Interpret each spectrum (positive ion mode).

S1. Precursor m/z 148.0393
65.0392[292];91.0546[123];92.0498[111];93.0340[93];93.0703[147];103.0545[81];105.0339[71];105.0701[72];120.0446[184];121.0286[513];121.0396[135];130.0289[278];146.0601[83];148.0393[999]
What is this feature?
Composition C8H6NO2+; not identified further. Retention 0.1 min.
Chance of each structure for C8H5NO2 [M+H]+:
  2-hydroxybenzoyl cyanide, N#CC(=O)c1ccccc1O, p=0.07
  Phthalimide, O=C1N=C(O)c2ccccc21, p=0.06
  not listed, p=0.87
Fragment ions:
  m/z 65.0392 C5H5+ (C3HNO2 lost)
  m/z 92.0498 C6H6N+ (C2O2 lost)
  m/z 93.0340 C6H5O+ (C2HNO lost)
  m/z 105.0339 C7H5O+ (HNCO lost)
  m/z 120.0446 C7H6NO+ (CO lost)
  m/z 121.0286 C7H5O2+ (HCN lost)
  m/z 148.0393 precursor

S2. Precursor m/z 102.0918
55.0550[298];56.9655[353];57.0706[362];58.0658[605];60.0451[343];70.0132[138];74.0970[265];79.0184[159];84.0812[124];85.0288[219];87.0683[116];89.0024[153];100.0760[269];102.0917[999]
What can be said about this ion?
Composition C5H12NO+; not identified further. Retention 0.4 min.
Fragment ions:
  m/z 55.0550 C4H7+ (CH5NO lost)
  m/z 57.0706 C4H9+ (CH3NO lost)
  m/z 58.0658 C3H8N+ (C2H4O lost)
  m/z 60.0451 C2H6NO+ (C3H6 lost)
  m/z 74.0970 C4H12N+ (CO lost)
  m/z 84.0812 C5H10N+ (H2O lost)
  m/z 102.0917 precursor

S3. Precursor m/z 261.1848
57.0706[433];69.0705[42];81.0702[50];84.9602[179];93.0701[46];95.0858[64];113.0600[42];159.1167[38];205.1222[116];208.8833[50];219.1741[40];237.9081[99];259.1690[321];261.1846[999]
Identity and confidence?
Ion C17H25O2+, likely [M+H]+ of C17H24O2; structure open. Retention 0.4 min.
Fragment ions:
  m/z 57.0706 C4H9+
  m/z 69.0705 C5H9+
  m/z 81.0702 C6H9+
  m/z 93.0701 C7H9+
  m/z 95.0858 C7H11+
  m/z 113.0600 C6H9O2+
  m/z 159.1167 C12H15+
  m/z 205.1222 C13H17O2+ (C4H8 lost)
  m/z 219.1741 C15H23O+ (C2H2O lost)
  m/z 261.1846 precursor

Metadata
Mass spectrometer: Q Exactive
Method: C8 column, positive mode, Q Exactive
Run type: blank
Title: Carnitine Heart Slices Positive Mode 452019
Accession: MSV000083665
